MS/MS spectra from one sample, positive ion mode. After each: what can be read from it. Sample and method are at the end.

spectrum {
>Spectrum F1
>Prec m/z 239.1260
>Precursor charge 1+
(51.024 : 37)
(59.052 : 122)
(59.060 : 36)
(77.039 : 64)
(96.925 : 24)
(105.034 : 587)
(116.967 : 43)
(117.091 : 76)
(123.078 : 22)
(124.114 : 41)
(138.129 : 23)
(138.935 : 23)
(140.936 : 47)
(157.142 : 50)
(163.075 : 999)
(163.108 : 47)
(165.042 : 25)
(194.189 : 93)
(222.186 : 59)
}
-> Likely formula C13H18O4 ([M+H]+, ion C13H19O4+). Class: Benzene and substituted derivatives. Eluted at 32 s.
Annotated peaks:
- 77.039 C6H5+
- 105.034 C7H5O+
- 117.091 C6H13O2+
- 163.075 C10H11O2+ (C3H8O2 lost)
Chance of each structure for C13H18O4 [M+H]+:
- 1-(2-hydroxypropoxy)propan-2-yl benzoate, CC(O)COCC(C)OC(=O)c1ccccc1 17%
- 1-(1-hydroxypropan-2-yloxy)propan-2-yl benzoate, CC(CO)OCC(C)OC(=O)c1ccccc1 5%
- 2-(2-hydroxypropoxy)propyl benzoate, CC(O)COC(C)COC(=O)c1ccccc1 3%
- 3-(3-hydroxypropoxy)propyl benzoate, O=C(OCCCOCCCO)c1ccccc1 3%
- not listed 72%

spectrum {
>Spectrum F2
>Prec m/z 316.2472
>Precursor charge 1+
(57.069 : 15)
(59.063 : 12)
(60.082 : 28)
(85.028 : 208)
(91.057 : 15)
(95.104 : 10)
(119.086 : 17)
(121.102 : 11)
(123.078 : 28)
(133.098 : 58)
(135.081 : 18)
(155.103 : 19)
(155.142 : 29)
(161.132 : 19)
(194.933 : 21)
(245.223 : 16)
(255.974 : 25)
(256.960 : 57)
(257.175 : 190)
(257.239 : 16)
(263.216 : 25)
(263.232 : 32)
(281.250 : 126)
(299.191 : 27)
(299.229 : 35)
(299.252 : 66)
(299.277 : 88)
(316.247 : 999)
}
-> Level 3: CAR 10:0 | C17H33NO4 | [M+H]+. The spectrum gives chain length, not branching or attachment site. Eluted at 35 s.
Annotated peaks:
- 57.069 C4H9+
- 60.082 C3H10N+
- 85.028 C4H5O2+
- 119.086 C9H11+
- 121.102 C9H13+
- 135.081 C9H11O+
- 155.142 C10H19O+
- 161.132 C12H17+
- 257.175 C14H25O4+ (C3H9N lost)
- 316.247 precursor

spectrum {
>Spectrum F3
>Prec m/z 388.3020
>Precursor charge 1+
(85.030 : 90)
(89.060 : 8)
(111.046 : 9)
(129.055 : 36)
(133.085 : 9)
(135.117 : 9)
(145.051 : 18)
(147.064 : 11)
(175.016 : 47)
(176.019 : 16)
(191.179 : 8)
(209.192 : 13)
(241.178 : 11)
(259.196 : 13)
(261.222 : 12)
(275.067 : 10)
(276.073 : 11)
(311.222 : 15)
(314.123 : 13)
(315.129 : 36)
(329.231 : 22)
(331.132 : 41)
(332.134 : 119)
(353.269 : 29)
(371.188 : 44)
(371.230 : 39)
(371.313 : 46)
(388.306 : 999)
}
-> acylcarnitine; CAR 14:0;O; C21H41NO5; [M+H]+. The places of the oxygens and of any double bond are not determined. Eluted at 48 s.
Annotated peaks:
- 129.055 C6H9O3+
- 135.117 C10H15+
- 145.051 C6H9O4+
- 191.179 C14H23+
- 261.222 C18H29O+
- 311.222 C18H31O4+ (C3H11NO lost)
- 329.231 C18H33O5+ (C3H9N lost)
- 353.269 C21H37O4+ (H2O + NH3 lost)
- 388.306 precursor

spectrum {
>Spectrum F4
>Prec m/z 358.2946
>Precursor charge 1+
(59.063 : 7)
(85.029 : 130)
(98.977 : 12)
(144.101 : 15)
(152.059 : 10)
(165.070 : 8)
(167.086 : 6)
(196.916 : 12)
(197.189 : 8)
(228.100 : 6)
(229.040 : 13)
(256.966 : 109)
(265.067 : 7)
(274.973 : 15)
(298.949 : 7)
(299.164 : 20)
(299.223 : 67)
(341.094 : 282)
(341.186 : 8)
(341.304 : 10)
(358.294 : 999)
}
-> Fragments are those of a acylcarnitine. Mass fits CAR 13:0, C20H39NO4, as [M+H]+. Eluted at 53 s.
Annotated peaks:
- 85.029 C4H5O2+
- 144.101 C7H14NO2+
- 299.223 C17H31O4+ (C3H9N lost)
- 358.294 precursor

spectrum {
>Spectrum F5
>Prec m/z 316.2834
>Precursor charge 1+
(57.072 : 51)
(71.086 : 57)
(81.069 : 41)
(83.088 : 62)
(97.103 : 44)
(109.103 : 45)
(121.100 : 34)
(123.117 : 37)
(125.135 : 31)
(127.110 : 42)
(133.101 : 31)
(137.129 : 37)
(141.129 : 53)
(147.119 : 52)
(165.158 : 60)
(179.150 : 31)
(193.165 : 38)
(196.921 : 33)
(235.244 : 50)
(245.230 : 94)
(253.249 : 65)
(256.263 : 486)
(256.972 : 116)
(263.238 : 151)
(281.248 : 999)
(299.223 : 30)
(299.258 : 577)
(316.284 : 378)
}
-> Ion formula C18H38NO3+; adduct and structure open. Class: Fatty Acyls. Eluted at 63 s.
Annotated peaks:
- 71.086 C5H11+
- 81.069 C6H9+
- 141.129 C9H17O+
- 235.244 C17H31+ (CH7NO3 lost)
- 256.263 C16H34NO+ (C2H4O2 lost)
- 263.238 C18H31O+ (2 H2O + NH3 lost)
- 281.248 C18H33O2+ (H2O + NH3 lost)
- 299.258 C18H35O3+ (NH3 lost)
- 316.284 precursor

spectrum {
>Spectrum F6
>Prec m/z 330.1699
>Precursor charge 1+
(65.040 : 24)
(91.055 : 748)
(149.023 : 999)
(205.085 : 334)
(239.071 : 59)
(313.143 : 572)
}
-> Benzyl butyl phthalate, CCCCOC(=O)c1ccccc1C(=O)OCc1ccccc1 or a close isomer (C19H20O4, [M+NH4]+). Class: Benzene and substituted derivatives. Eluted at 68 s.
Annotated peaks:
- 91.055 C7H7+
- 149.023 C8H5O3+
- 205.085 C12H13O3+
- 313.143 C19H21O4+ (NH3 lost)
Chance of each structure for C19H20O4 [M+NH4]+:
- Benzyl butyl phthalate, CCCCOC(=O)c1ccccc1C(=O)OCc1ccccc1 99%
- not listed 1%

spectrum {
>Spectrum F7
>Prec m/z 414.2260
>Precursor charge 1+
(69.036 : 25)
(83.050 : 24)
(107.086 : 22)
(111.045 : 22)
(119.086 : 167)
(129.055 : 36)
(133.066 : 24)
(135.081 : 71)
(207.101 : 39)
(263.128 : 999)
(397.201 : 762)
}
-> Likely formula C24H28O5 ([M+NH4]+, ion C24H32NO5+). Eluted at 68 s.
Annotated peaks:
- 119.086 C9H11+
- 135.081 C9H11O+
- 263.128 C15H19O4+
- 397.201 C24H29O5+ (NH3 lost)

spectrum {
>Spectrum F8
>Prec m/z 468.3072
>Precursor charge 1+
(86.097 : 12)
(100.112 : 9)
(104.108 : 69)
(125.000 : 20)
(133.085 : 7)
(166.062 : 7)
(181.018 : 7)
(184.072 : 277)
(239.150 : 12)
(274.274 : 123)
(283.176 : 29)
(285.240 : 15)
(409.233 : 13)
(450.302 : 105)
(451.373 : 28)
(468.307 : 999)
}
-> [M+H]+ of C22H46NO7P. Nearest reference: LPC 14:0; the fit is partial. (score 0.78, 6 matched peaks). Eluted at 69 s.
Annotated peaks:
- 86.097 C5H12N+
- 104.108 C5H14NO+
- 125.000 C2H6O4P+
- 184.072 C9H12O4+•
- 450.302 C22H45NO6P+ (H2O lost)
- 468.307 precursor

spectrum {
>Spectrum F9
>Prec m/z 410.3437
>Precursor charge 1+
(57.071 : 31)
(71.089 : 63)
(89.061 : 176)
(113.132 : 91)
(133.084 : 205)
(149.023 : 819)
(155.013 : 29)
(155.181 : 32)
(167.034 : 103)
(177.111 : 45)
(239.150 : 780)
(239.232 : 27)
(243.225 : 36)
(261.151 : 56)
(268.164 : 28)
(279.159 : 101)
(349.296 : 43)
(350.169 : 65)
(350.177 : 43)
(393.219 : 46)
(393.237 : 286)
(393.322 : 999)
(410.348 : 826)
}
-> Likely formula C21H44O6 ([M+NH4]+, ion C21H48NO6+). Class: Organooxygen compounds. Eluted at 88 s.
Annotated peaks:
- 113.132 C8H17+
- 239.150 C10H23O6+
- 349.296 C19H41O5+ (C2H7NO lost)
- 393.322 C21H45O6+ (NH3 lost)
- 410.348 precursor
Chance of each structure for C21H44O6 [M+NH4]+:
- 2-[2-[2-[2-(2-undecoxyethoxy)ethoxy]ethoxy]ethoxy]ethanol, CCCCCCCCCCCOCCOCCOCCOCCOCCO 38%
- CCCCCCC(C)CCCOCCOCCOCCOCCOCCO 10%
- CCCCCCCC(C)CCOCCOCCOCCOCCOCCO 10%
- CC(C)CCCCCCCCOCCOCCOCCOCCOCCO 4%
- CCCCC(CC)CCCCOCCOCCOCCOCCOCCO 3%
- not listed 35%

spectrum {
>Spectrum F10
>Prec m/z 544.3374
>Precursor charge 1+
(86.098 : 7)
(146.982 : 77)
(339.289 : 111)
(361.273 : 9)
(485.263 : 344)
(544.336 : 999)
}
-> Likely formula C26H52NO7P ([M+Na]+, ion C26H52NNaO7P+). Class: Glycerophospholipids. Eluted at 104 s.
Annotated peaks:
- 146.982 C2H5NaO4P+
- 485.263 C23H43NaO7P+ (C3H9N lost)
- 544.336 precursor

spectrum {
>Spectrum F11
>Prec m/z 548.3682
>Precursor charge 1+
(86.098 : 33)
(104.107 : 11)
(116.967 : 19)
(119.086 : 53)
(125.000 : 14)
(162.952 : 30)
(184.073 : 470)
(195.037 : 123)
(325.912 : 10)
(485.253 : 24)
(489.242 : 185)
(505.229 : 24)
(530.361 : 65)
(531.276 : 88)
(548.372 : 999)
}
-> Level 3: LPC 20:2 | C28H54NO7P | [M+H]+. Eluted at 117 s.
Annotated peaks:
- 119.086 C9H11+
- 184.073 C5H15NO4P+
- 530.361 C28H53NO6P+ (H2O lost)
- 548.372 precursor

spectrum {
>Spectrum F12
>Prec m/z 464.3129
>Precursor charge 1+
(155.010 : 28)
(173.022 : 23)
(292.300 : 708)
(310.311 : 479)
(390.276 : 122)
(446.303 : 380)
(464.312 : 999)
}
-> Ion formula C23H47NO6P+; adduct and structure open. Class: Glycerophospholipids. Eluted at 132 s.
Annotated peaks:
- 292.300 C20H38N+
- 310.311 C20H40NO+
- 390.276 C20H41NO4P+ (C3H6O2 lost)
- 446.303 C23H45NO5P+ (H2O lost)
- 464.312 precursor

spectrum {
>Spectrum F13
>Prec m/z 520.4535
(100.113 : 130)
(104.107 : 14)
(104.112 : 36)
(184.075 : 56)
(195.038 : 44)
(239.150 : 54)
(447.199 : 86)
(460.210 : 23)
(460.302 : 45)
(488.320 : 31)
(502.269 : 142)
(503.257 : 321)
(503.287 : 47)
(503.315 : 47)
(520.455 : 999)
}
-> Unassigned. Eluted at 132 s.

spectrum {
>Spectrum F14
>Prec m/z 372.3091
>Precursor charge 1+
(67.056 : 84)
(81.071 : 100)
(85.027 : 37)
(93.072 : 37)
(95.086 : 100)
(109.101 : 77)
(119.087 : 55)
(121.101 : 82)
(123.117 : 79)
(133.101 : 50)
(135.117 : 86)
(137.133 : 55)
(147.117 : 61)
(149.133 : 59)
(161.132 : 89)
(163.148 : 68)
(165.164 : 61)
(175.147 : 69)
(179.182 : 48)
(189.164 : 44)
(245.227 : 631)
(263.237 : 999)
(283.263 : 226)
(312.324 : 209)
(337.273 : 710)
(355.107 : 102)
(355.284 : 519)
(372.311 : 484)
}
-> Ion formula C21H42NO4+; adduct and structure open. Eluted at 143 s.
Annotated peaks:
- 95.086 C7H11+
- 109.101 C8H13+
- 121.101 C9H13+
- 123.117 C9H15+
- 133.101 C10H13+
- 135.117 C10H15+
- 137.133 C10H17+
- 147.117 C11H15+
- 149.133 C11H17+
- 161.132 C12H17+
- 163.148 C12H19+
- 165.164 C12H21+
- 175.147 C13H19+
- 189.164 C14H21+
- 245.227 C18H29+
- 263.237 C18H31O+
- 283.263 C18H35O2+ (C3H7NO2 lost)
- 337.273 C21H37O3+ (H2O + NH3 lost)
- 355.284 C21H39O4+ (NH3 lost)
- 372.311 precursor

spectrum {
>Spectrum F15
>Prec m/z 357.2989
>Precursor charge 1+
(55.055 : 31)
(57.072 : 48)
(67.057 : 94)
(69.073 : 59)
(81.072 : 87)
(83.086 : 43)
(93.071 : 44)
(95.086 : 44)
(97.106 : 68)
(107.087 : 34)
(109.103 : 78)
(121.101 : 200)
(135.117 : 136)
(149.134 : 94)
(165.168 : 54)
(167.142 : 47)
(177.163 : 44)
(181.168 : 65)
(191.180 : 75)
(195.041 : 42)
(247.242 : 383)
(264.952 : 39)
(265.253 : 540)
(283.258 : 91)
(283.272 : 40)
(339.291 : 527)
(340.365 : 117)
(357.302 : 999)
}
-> Lipid MG 18:1 (C21H40O4, [M+H]+); chains and positions are not fixed. Eluted at 180 s.
Annotated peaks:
- 55.055 C4H7+
- 83.086 C6H11+
- 93.071 C7H9+
- 95.086 C7H11+
- 107.087 C8H11+
- 121.101 C9H13+
- 135.117 C10H15+
- 149.134 C11H17+
- 167.142 C11H19O+
- 191.180 C14H23+
- 247.242 C18H31+
- 265.253 C18H33O+ (C3H8O3 lost)
- 339.291 C21H39O3+ (H2O lost)
- 357.302 precursor

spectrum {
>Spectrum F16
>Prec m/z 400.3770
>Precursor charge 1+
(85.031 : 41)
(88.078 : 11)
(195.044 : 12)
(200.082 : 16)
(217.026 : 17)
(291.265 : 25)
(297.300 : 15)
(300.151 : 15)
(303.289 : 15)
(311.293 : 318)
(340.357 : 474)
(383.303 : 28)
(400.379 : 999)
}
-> Ion formula C24H50NO3+; adduct and structure open. Eluted at 199 s.
Annotated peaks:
- 311.293 C20H39O2+ (C4H11NO lost)
- 340.357 C22H46NO+ (C2H4O2 lost)
- 400.379 precursor

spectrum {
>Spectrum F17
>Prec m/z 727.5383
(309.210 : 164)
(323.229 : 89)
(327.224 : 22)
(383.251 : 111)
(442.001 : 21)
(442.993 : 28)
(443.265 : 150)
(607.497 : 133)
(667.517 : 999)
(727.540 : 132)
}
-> Unknown. Eluted at 200 s.

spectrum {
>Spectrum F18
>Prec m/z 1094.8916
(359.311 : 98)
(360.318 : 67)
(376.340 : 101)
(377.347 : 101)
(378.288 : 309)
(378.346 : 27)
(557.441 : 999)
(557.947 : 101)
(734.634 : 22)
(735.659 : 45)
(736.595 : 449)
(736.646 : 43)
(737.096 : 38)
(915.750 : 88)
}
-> Unknown. Eluted at 225 s.

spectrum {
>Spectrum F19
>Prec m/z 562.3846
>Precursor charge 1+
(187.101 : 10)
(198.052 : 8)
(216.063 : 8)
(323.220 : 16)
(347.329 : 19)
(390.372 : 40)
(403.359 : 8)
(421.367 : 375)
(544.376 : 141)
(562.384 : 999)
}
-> Lipid: LPE 24:2 (C29H56NO7P, [M+H]+). Eluted at 230 s.
Annotated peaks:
- 347.329 C24H43O+
- 390.372 C26H48NO+
- 421.367 C27H49O3+
- 544.376 C29H55NO6P+ (H2O lost)
- 562.384 precursor

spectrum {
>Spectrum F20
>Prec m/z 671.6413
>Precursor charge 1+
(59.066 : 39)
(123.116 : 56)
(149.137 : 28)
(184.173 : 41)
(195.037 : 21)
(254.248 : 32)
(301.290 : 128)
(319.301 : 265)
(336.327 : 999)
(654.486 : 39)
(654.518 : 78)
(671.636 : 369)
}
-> Ion formula C44H83N2O2+; adduct and structure open. Eluted at 239 s.
Annotated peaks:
- 123.116 C9H15+
- 301.290 C22H37+
- 319.301 C22H39O+
- 336.327 C22H42NO+

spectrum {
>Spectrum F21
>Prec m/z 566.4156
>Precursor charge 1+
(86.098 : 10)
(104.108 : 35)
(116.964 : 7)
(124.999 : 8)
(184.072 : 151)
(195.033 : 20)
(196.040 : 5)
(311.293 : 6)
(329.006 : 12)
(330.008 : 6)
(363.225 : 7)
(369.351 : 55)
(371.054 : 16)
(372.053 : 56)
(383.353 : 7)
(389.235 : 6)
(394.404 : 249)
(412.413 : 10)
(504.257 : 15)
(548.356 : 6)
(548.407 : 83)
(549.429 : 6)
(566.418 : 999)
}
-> Fragments are those of a lysophosphatidylcholine. Mass fits LPC 21:0, C29H60NO7P, as [M+H]+. Eluted at 241 s.
Annotated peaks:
- 104.108 C5H14NO+
- 184.072 C9H12O4+•
- 369.351 C27H45+
- 394.404 C26H52NO+
- 412.413 C26H54NO2+
- 548.407 C29H59NO6P+ (H2O lost)
- 566.418 precursor

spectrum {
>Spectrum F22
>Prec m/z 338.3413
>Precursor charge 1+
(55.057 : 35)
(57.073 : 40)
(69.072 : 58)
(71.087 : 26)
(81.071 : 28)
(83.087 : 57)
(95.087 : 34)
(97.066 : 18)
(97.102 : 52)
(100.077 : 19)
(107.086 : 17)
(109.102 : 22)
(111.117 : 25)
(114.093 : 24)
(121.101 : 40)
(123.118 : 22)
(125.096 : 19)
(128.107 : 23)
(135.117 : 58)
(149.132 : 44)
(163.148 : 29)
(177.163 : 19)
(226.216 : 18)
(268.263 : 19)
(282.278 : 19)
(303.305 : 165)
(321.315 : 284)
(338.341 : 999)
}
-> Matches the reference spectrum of FA 22:1 amide: C22H43NO, ion [M+H]+. Belongs to fatty acid amide. Eluted at 273 s.
Annotated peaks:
- 81.071 C6H9+
- 83.087 C6H11+
- 95.087 C7H11+
- 97.066 C6H9O+
- 97.102 C7H13+
- 100.077 C5H10NO+
- 107.086 C8H11+
- 109.102 C8H13+
- 111.117 C8H15+
- 114.093 C6H12NO+
- 121.101 C9H13+
- 123.118 C9H15+
- 125.096 C8H13O+
- 128.107 C7H14NO+
- 135.117 C10H15+
- 149.132 C11H17+
- 163.148 C12H19+
- 177.163 C13H21+
- 226.216 C14H28NO+
- 303.305 C22H39+ (H2O + NH3 lost)
- 321.315 C22H41O+ (NH3 lost)
- 338.341 precursor

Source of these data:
Species: Mus musculus
Study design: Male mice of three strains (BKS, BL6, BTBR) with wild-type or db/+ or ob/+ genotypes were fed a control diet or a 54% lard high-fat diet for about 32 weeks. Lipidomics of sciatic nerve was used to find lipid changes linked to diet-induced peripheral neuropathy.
Treatment: high-fat diet (54% kcal lard)
Material: sciatic nerve
Time: 36 weeks of age
Method: QTOF positive mode
Genotype: db/+ heterozygote
Strain: BL6 (C57BL/6J)
Study: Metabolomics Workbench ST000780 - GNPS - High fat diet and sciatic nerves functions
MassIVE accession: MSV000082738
